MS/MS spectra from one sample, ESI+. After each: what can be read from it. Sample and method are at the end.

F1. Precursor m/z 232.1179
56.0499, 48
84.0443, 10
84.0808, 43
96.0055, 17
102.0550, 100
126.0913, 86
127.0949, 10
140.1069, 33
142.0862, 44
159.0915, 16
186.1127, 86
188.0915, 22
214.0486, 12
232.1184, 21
Likely formula C10H17NO5 ([M+H]+, ion C10H18NO5+). Class: Carboxylic acids and derivatives. Confidence 0.93. Observed at 31 s.
Peaks: 56.0499 C3H6N+; 84.0443 C4H6NO+; 84.0808 C5H10N+; 102.0550 C4H8NO2+; 126.0913 C7H12NO+; 140.1069 C8H14NO+ (C2H4O4 lost); 142.0862 C7H12NO2+ (C3H6O3 lost); 186.1127 C9H16NO3+ (CH2O2 lost); 188.0915 C8H14NO4+ (C2H4O lost); 232.1184 C10H18NO5+ (precursor)

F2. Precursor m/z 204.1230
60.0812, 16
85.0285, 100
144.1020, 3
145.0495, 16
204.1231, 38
[M]+, C9H18NO4, CC(=O)OC(CC(=O)O)C[N+](C)(C)C, Acetylcarnitine [level 2]. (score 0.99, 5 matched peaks). Observed at 16 s.
Peaks: 60.0812 C3H10N+ protonated trimethylamine; 85.0285 C4H5O2+ acylcarnitine marker; 144.1020 C7H14NO2+ (C2H4O2 lost); 145.0495 C6H9O4+ (C3H9N lost); 204.1231 C9H18NO4+ (precursor)

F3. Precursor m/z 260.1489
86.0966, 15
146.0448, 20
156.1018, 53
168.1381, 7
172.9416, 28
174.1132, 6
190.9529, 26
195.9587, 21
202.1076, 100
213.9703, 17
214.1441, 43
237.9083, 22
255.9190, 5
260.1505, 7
Likely formula C12H21NO5 ([M+H]+, ion C12H22NO5+). Class: Carboxylic acids and derivatives. Confidence 0.94. Observed at 40 s.
Peaks: 86.0966 C5H12N+; 146.0448 C5H8NO4+; 156.1018 C8H14NO2+; 168.1381 C10H18NO+ (C2H4O4 lost); 174.1132 C8H16NO3+ (C4H6O2 lost); 202.1076 C9H16NO4+ (C3H6O lost); 214.1441 C11H20NO3+ (CH2O2 lost); 260.1505 C12H22NO5+ (precursor)

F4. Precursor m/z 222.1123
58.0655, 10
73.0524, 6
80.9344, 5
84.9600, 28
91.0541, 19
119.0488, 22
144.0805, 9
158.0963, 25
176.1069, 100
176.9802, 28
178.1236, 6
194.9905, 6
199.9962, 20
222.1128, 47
Likely formula C12H15NO3 ([M+H]+, ion C12H16NO3+). Confidence 0.95. Observed at 42 s.
Peaks: 58.0655 C3H8N+; 91.0541 C7H7+; 119.0488 C8H7O+; 144.0805 C10H10N+ (C2H6O3 lost); 158.0963 C11H12N+ (CH2O2 + H2O lost); 176.1069 C11H14NO+ (CH2O2 lost); 178.1236 C11H16NO+ (CO2 lost); 222.1128 C12H16NO3+ (precursor)

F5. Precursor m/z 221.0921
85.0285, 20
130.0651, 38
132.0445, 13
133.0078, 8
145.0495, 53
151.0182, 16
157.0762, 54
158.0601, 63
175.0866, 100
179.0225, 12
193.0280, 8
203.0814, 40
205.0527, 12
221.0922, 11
Likely formula C11H12N2O3 ([M+H]+, ion C11H13N2O3+). Confidence 0.96. Observed at 25 s.
Chance of each structure for C11H12N2O3 [M+H]+: Oxindolylalanine, NC(CC1C(=O)Nc2ccccc21)C(=O)O (0.33); O=C(O)C1CC2(O)c3ccccc3NC2N1 (0.12); O=CC1CC2(O)c3ccccc3NC2(O)N1 (0.05); not listed (0.50)
Peaks: 85.0285 C4H5O2+; 130.0651 C9H8N+ (C2H5NO3 lost); 132.0445 C8H6NO+ (C3H7NO2 lost); 157.0762 C10H9N2+ (CH2O2 + H2O lost); 158.0601 C10H8NO+ (CH5NO2 lost); 175.0866 C10H11N2O+ (CH2O2 lost); 203.0814 C11H11N2O2+ (H2O lost); 221.0922 C11H13N2O3+ (precursor)

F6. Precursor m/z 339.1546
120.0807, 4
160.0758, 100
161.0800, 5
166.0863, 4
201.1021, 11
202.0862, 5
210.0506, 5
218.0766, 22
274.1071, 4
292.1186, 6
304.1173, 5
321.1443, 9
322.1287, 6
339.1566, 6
Likely formula C16H22N2O6 ([M+H]+, ion C16H23N2O6+). Confidence 0.96. Observed at 29 s.
Chance of each structure for C16H22N2O6 [M+H]+: Oc1ccc2[nH]cc(CCNCC3(O)OCC(O)C(O)C3O)c2c1 (0.11); OCC1OC(O)C(NCCc2c[nH]c3ccc(O)cc23)C(O)C1O (in silico) (0.04); OCC1OC(NCCc2c[nH]c3ccc(O)cc23)C(O)C(O)C1O (in silico) (0.04); not listed (0.81)
Peaks: 120.0807 C8H10N+; 160.0758 C10H10NO+; 201.1021 C12H13N2O+; 202.0862 C12H12NO2+; 292.1186 C15H18NO5+ (CH5NO lost); 304.1173 C16H18NO5+ (H2O + NH3 lost); 321.1443 C16H21N2O5+ (H2O lost); 322.1287 C16H20NO6+ (NH3 lost); 339.1566 C16H23N2O6+ (precursor)

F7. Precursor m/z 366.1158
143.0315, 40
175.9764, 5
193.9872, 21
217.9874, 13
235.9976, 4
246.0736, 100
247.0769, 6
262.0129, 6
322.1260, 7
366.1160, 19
Likely formula C15H21NO8 ([M+Na]+, ion C15H21NNaO8+). Confidence 0.95. Observed at 24 s.
Chance of each structure for C15H21NO8 [M+Na]+: O=CC(NC(Cc1ccc(O)cc1)C(=O)O)C(O)C(O)C(O)CO (in silico) (0.09); N-(1-deoxy-fructopyranos-1-yl)-tyrosine betaine, O=C(O)C(Cc1ccc(O)cc1)NCC1(O)OCC(O)C(O)C1O (0.07); O=C(O)C(Cc1ccc(O)cc1)N=CC(O)C(O)C(O)C(O)CO (in silico) (0.03); not listed (0.81)
Peaks: 143.0315 C4H8NaO4+; 246.0736 C11H13NNaO4+; 322.1260 C14H21NNaO6+ (CO2 lost); 366.1160 C15H21NNaO8+ (precursor)

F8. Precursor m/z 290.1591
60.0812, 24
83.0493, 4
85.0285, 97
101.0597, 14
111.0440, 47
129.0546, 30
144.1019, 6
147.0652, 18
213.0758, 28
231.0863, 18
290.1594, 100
[M+H]+ of CAR 6:1;O2, C13H23NO6; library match, given at the level the spectrum supports. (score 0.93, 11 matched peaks). Observed at 28 s.
Peaks: 60.0812 C3H10N+; 83.0493 C5H7O+; 85.0285 C4H5O2+; 101.0597 C5H9O2+; 111.0440 C6H7O2+; 129.0546 C6H9O3+; 144.1019 C7H14NO2+; 213.0758 C10H13O5+ (C3H11NO lost); 231.0863 C10H15O6+ (C3H9N lost); 290.1594 C13H24NO6+ (precursor)

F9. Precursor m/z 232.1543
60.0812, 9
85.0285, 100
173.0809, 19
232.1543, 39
C11H22NO4, seen as [M]+: CAR 4:0. The spectrum gives chain length, not branching or attachment site. Observed at 34 s.
Peaks: 60.0812 C3H10N+; 85.0285 C4H5O2+; 173.0809 C8H13O4+ (C3H9N lost); 232.1543 C11H22NO4+ (precursor)

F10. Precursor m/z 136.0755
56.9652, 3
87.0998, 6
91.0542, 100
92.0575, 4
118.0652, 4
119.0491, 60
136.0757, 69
Ion formula C8H10NO+; adduct and structure open. Confidence 1.00. Observed at 21 s.
Peaks: 91.0542 C7H7+ (CH3NO lost); 118.0652 C8H8N+ (H2O lost); 119.0491 C8H7O+ (NH3 lost); 136.0757 C8H10NO+ (precursor)

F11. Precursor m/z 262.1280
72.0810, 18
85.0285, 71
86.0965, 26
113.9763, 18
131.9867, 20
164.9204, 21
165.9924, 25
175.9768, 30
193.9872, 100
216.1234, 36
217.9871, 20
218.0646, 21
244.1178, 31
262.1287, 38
Level 3: CAR 4:1;O2 | C11H19NO6 | [M+H]+. Only the carbons, unsaturation and extra oxygens of the chain are known. Observed at 21 s.
Peaks: 72.0810 C4H10N+; 85.0285 C4H5O2+; 86.0965 C5H12N+; 216.1234 C10H18NO4+ (CH2O2 lost); 244.1178 C11H18NO5+ (H2O lost); 262.1287 C11H20NO6+ (precursor)

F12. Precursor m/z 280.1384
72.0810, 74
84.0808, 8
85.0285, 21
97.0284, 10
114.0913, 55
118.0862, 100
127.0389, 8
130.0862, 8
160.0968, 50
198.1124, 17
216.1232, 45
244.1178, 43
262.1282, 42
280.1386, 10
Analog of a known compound (CC(C)(C)C(N)C(=O)OCC(=O)C(O)C(O)C(O)CO); mass difference -14.0157, -CH2. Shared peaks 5, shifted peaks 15. Likely C11H21NO7, observed as [M+H]+. The formula is firmer than the structure. Observed at 21 s.
Peaks: 72.0810 C4H10N+; 84.0808 C5H10N+; 85.0285 C4H5O2+; 97.0284 C5H5O2+; 114.0913 C6H12NO+; 118.0862 C5H12NO2+; 130.0862 C6H12NO2+; 198.1124 C10H16NO3+ (CH6O4 lost); 216.1232 C10H18NO4+ (CH2O2 + H2O lost); 244.1178 C11H18NO5+ (2 H2O lost); 262.1282 C11H20NO6+ (H2O lost); 280.1386 C11H22NO7+ (precursor)

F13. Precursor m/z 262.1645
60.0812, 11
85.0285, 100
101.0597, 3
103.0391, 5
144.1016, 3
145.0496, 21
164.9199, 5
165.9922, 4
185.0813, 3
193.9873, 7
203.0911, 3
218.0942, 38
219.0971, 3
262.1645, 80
CAR 5:0;O, C12H23NO5, [M+H]+; acylcarnitine by its class-specific fragments. Observed at 27 s.
Peaks: 60.0812 C3H10N+; 85.0285 C4H5O2+; 103.0391 C4H7O3+; 145.0496 C6H9O4+; 262.1645 C12H24NO5+ (precursor)

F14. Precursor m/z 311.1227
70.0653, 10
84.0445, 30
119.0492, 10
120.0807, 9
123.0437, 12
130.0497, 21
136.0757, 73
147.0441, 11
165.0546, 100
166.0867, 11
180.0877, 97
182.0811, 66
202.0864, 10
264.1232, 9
C14H18N2O6, seen as [M+H]+; assigned to Glutamyltyrosine, NC(CCC(=O)NC(Cc1ccc(O)cc1)C(=O)O)C(=O)O. Class: Carboxylic acids and derivatives. Confidence 0.91. Observed at 35 s.
Chance of each structure for C14H18N2O6 [M+H]+: Glutamyltyrosine, NC(CCC(=O)NC(Cc1ccc(O)cc1)C(=O)O)C(=O)O (0.91); not listed (0.09)
Peaks: 70.0653 C4H8N+; 84.0445 C4H6NO+; 119.0492 C8H7O+; 120.0807 C8H10N+ phenylalanine immonium; 123.0437 C7H7O2+; 130.0497 C5H8NO3+; 136.0757 C8H10NO+ tyrosine immonium; 147.0441 C9H7O2+; 165.0546 C9H9O3+; 166.0867 C9H12NO2+; 180.0877 C6H14NO5+; 182.0811 C9H12NO3+; 202.0864 C12H12NO2+

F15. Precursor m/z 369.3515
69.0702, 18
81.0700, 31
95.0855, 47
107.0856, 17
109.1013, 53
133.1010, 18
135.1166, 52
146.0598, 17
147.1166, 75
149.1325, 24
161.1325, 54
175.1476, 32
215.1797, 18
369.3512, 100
Ion formula C27H45+; adduct and structure open. Class: Steroids and steroid derivatives. Confidence 1.00. Observed at 44 s.
Peaks: 69.0702 C5H9+; 81.0700 C6H9+; 95.0855 C7H11+; 107.0856 C8H11+; 109.1013 C8H13+; 133.1010 C10H13+; 135.1166 C10H15+; 147.1166 C11H15+; 149.1325 C11H17+; 161.1325 C12H17+; 175.1476 C13H19+; 215.1797 C16H23+; 369.3512 C27H45+ (precursor)

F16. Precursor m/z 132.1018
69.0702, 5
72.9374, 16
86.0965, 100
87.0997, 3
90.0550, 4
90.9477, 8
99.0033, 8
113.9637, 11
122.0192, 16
Likely formula C6H13NO2 ([M+H]+, ion C6H14NO2+). Confidence 0.98. Observed at 43 s.
Chance of each structure for C6H13NO2 [M+H]+: Leucine, CC(C)CC(N)C(=O)O (0.29); Isoleucine, CCC(C)C(N)C(=O)O (0.12); Norleucine, CCCCC(N)C(=O)O (0.05); not listed (0.54)
Peaks: 69.0702 C5H9+ (CH5NO2 lost); 86.0965 C5H12N+ (CH2O2 lost); 90.0550 C3H8NO2+ (C3H6 lost)

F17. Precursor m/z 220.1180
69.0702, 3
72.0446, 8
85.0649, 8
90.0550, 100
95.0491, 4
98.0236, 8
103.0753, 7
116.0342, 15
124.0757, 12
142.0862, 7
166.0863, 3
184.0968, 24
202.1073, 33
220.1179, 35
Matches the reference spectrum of pantothenic acid. Formula C9H17NO5, ion [M+H]+, structure CC(C)(CO)C(O)C(=O)NCCC(=O)O. Observed at 32 s.
Peaks: 69.0702 C5H9+; 72.0446 C3H6NO+; 85.0649 C5H9O+; 90.0550 C3H8NO2+; 95.0491 C6H7O+; 98.0236 C4H4NO2+; 103.0753 C5H11O2+; 116.0342 C4H6NO3+; 124.0757 C7H10NO+ (C2H8O4 lost); 142.0862 C7H12NO2+ (C2H6O3 lost); 166.0863 C9H12NO2+ (3 H2O lost); 184.0968 C9H14NO3+ (2 H2O lost); 202.1073 C9H16NO4+ (H2O lost); 220.1179 C9H18NO5+ (precursor)

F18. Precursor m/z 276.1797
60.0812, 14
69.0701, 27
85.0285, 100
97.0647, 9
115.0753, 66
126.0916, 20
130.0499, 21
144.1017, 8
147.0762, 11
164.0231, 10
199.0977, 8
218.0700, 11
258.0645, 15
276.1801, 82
Lipid: CAR 6:0;O (C13H25NO5, [M+H]+). Only the carbons, unsaturation and extra oxygens of the chain are known. Observed at 31 s.
Peaks: 60.0812 C3H10N+; 69.0701 C5H9+; 85.0285 C4H5O2+; 97.0647 C6H9O+; 115.0753 C6H11O2+; 126.0916 C7H12NO+; 130.0499 C5H8NO3+; 144.1017 C7H14NO2+; 276.1801 C13H26NO5+ (precursor)

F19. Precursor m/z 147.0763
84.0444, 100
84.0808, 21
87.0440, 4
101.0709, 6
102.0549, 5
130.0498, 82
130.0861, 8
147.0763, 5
[M+H]+, C5H10N2O3, C(CC(N)C(=O)O)C(N)=O, Glutamine [level 2]. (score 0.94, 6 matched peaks). Observed at 18 s.
Peaks: 84.0444 C4H6NO+ (CH5NO2 lost); 101.0709 C4H9N2O+ (CH2O2 lost); 102.0549 C4H8NO2+ (CH3NO lost); 130.0498 C5H8NO3+ (NH3 lost); 147.0763 C5H11N2O3+ (precursor)

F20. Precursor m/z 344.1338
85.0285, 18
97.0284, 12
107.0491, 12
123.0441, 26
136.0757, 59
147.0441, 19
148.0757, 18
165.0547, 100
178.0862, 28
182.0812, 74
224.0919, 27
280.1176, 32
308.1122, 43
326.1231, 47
Likely formula C15H21NO8 ([M+H]+, ion C15H22NO8+). Class: Carboxylic acids and derivatives. Confidence 0.99. Observed at 22 s.
Chance of each structure for C15H21NO8 [M+H]+: O=C(O)C(Cc1ccc(O)cc1)NC1OC(CO)C(O)C(O)C1O (0.10); N-Fructosyl tyrosine, O=C(O)C(Cc1ccc(O)cc1)NCC1(O)OC(CO)C(O)C1O (0.08); N-(1-deoxy-fructopyranos-1-yl)-tyrosine betaine, O=C(O)C(Cc1ccc(O)cc1)NCC1(O)OCC(O)C(O)C1O (0.08); O=C(O)C(Cc1ccc(O)cc1)NC1(CO)OC(CO)C(O)C1O (0.05); O=CC(NC(Cc1ccc(O)cc1)C(=O)O)C(O)C(O)C(O)CO (in silico) (0.03); not listed (0.66)
Peaks: 85.0285 C4H5O2+; 97.0284 C5H5O2+; 107.0491 C7H7O+; 123.0441 C7H7O2+; 136.0757 C8H10NO+; 147.0441 C9H7O2+; 148.0757 C9H10NO+; 165.0547 C9H9O3+; 178.0862 C10H12NO2+; 182.0812 C9H12NO3+; 224.0919 C11H14NO4+; 280.1176 C14H18NO5+ (CH2O2 + H2O lost); 308.1122 C15H18NO6+ (2 H2O lost); 326.1231 C15H20NO7+ (H2O lost)

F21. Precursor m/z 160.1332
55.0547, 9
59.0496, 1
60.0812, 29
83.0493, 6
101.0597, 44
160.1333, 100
Ion formula C8H18NO2+; adduct and structure open. Confidence 1.00. Observed at 16 s.
Peaks: 55.0547 C4H7+; 60.0812 C3H10N+; 83.0493 C5H7O+ (C3H11NO lost); 101.0597 C5H9O2+ (C3H9N lost); 160.1333 C8H18NO2+ (precursor)

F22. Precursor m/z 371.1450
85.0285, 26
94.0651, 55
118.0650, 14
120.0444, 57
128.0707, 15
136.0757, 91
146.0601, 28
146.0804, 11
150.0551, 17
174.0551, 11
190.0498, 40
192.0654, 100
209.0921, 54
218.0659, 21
Likely formula C16H22N2O8 ([M+H]+, ion C16H23N2O8+). Confidence 0.99. Observed at 36 s.
Chance of each structure for C16H22N2O8 [M+H]+: NC(CC(=O)c1ccccc1NC1OC(CO)C(O)C(O)C1O)C(=O)O (0.19); Nc1ccccc1C(=O)CC(NC1OC(CO)C(O)C(O)C1O)C(=O)O (in silico) (0.09); Nc1ccccc1C(=O)CC(NCC(=O)C(O)C(O)C(O)CO)C(=O)O (in silico) (0.03); not listed (0.69)
Peaks: 85.0285 C4H5O2+; 94.0651 C6H8N+; 118.0650 C8H8N+; 120.0444 C7H6NO+; 128.0707 C6H10NO2+; 136.0757 C8H10NO+; 146.0601 C9H8NO+; 146.0804 C6H12NO3+; 150.0551 C8H8NO2+; 174.0551 C10H8NO2+; 190.0498 C10H8NO3+; 192.0654 C10H10NO3+; 209.0921 C10H13N2O3+; 218.0659 C8H12NO6+

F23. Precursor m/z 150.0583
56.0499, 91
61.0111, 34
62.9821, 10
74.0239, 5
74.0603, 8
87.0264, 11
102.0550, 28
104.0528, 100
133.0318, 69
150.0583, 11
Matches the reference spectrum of Methionine. Formula C5H11NO2S, ion [M+H]+, structure CSCCC(N)C(=O)O. Observed at 21 s.
Peaks: 56.0499 C3H6N+ (C2H6O2S lost); 61.0111 C2H5S+ (C3H7NO2 lost); 74.0239 C2H4NO2+ (C3H8S lost); 74.0603 C3H8NO+ (C2H4OS lost); 87.0264 C4H7S+ (CH5NO2 lost); 102.0550 C4H8NO2+ (CH4S lost); 104.0528 C4H10NS+ (CH2O2 lost); 133.0318 C5H9O2S+ (NH3 lost); 150.0583 C5H12NO2S+ (precursor)

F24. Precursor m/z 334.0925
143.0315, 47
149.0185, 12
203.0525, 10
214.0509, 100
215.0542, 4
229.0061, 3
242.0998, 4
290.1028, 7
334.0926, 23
Likely formula C11H21NO7S ([M+Na]+, ion C11H21NNaO7S+). Class: Carboxylic acids and derivatives. Confidence 0.93. Observed at 23 s.
Chance of each structure for C11H21NO7S [M+Na]+: CSCCC(NC(C=O)C(O)C(O)C(O)CO)C(=O)O (in silico) (0.12); not listed (0.88)
Peaks: 143.0315 C4H8NaO4+; 203.0525 C6H12NaO6+; 214.0509 C7H13NNaO3S+; 290.1028 C10H21NNaO5S+ (CO2 lost); 334.0926 C11H21NNaO7S+ (precursor)

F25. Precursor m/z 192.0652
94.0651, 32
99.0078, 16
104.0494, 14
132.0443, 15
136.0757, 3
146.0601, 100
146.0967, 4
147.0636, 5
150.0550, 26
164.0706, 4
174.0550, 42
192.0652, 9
Ion formula C10H10NO3+; adduct and structure open. Confidence 1.00. Observed at 30 s.
Peaks: 94.0651 C6H8N+ (C4H2O3 lost); 99.0078 C4H3O3+ (C6H7N lost); 104.0494 C7H6N+ (C3H4O3 lost); 132.0443 C8H6NO+ (C2H4O2 lost); 146.0601 C9H8NO+ (CH2O2 lost); 150.0550 C8H8NO2+ (C2H2O lost); 174.0550 C10H8NO2+ (H2O lost); 192.0652 C10H10NO3+ (precursor)

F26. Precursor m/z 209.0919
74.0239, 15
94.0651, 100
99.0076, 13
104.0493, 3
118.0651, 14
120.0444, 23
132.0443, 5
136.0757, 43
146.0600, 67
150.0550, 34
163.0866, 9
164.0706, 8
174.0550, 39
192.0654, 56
[M+H]+ of Kynurenine (C10H12N2O3); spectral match. Nc1ccccc1C(=O)CC(N)C(=O)O. Observed at 28 s.
Peaks: 74.0239 C2H4NO2+; 94.0651 C6H8N+; 99.0076 C4H3O3+; 104.0493 C7H6N+; 118.0651 C8H8N+ (C2H5NO3 lost); 120.0444 C7H6NO+ (C3H7NO2 lost); 132.0443 C8H6NO+ (C2H7NO2 lost); 136.0757 C8H10NO+ (C2H3NO2 lost); 146.0600 C9H8NO+ (CH5NO2 lost); 150.0550 C8H8NO2+ (C2H5NO lost); 163.0866 C9H11N2O+ (CH2O2 lost); 164.0706 C9H10NO2+ (CH3NO lost); 174.0550 C10H8NO2+ (H2O + NH3 lost); 192.0654 C10H10NO3+ (NH3 lost)

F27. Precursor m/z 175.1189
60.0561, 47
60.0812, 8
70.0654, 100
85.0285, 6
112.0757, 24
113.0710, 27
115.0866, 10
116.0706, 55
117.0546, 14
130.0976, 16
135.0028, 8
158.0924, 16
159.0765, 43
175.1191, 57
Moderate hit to Arginine, N=C(N)NCCCC(N)C(=O)O; C6H14N4O2 as [M+H]+. The formula is firmer than the structure. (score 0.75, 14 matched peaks). Observed at 19 s.
Peaks: 70.0654 C4H8N+; 113.0710 C5H9N2O+ (CH6N2O lost); 115.0866 C5H11N2O+ (CH4N2O lost); 116.0706 C5H10NO2+ (CH5N3 lost); 130.0976 C5H12N3O+ (CH3NO lost); 158.0924 C6H12N3O2+ (NH3 lost); 175.1191 C6H15N4O2+ (precursor)

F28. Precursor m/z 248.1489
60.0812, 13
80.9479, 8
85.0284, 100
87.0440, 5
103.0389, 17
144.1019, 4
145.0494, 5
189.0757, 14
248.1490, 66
[M+H]+ of CAR 4:0;O, C11H21NO5; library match, given at the level the spectrum supports. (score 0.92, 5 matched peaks). Observed at 20 s.
Peaks: 60.0812 C3H10N+; 85.0284 C4H5O2+; 103.0389 C4H7O3+; 144.1019 C7H14NO2+; 189.0757 C8H13O5+ (C3H9N lost); 248.1490 C11H22NO5+ (precursor)

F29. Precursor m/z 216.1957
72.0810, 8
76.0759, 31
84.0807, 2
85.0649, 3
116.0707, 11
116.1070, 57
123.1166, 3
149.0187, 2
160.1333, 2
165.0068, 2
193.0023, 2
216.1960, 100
Likely formula C12H25NO2 ([M+H]+, ion C12H26NO2+). Confidence 0.96. Observed at 29 s.
Chance of each structure for C12H25NO2 [M+H]+: 1-(2-hydroxypropyl)-2,2,6,6-tetramethylpiperidin-4-ol, CC(O)CN1C(C)(C)CC(O)CC1(C)C (0.30); 1-(3-hydroxypropyl)-2,2,6,6-tetramethylpiperidin-4-ol, CC1(C)CC(O)CC(C)(C)N1CCCO (in silico) (0.08); 1-(2-methoxyethyl)-2,2,6,6-tetramethylpiperidin-4-ol, COCCN1C(C)(C)CC(O)CC1(C)C (0.04); not listed (0.58)
Peaks: 72.0810 C4H10N+; 76.0759 C3H10NO+; 85.0649 C5H9O+; 116.0707 C5H10NO2+; 116.1070 C6H14NO+; 123.1166 C9H15+ (C3H11NO2 lost); 216.1960 C12H26NO2+ (precursor)

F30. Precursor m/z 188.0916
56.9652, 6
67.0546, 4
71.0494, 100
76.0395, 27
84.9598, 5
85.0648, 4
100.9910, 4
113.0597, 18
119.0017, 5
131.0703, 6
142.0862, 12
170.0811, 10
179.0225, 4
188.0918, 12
Ion formula C8H14NO4+; adduct and structure open. Confidence 1.00. Observed at 32 s.
Peaks: 71.0494 C4H7O+; 76.0395 C2H6NO2+; 113.0597 C6H9O2+ (C2H5NO2 lost); 131.0703 C6H11O3+ (C2H3NO lost); 142.0862 C7H12NO2+ (CH2O2 lost); 170.0811 C8H12NO3+ (H2O lost); 188.0918 C8H14NO4+ (precursor)
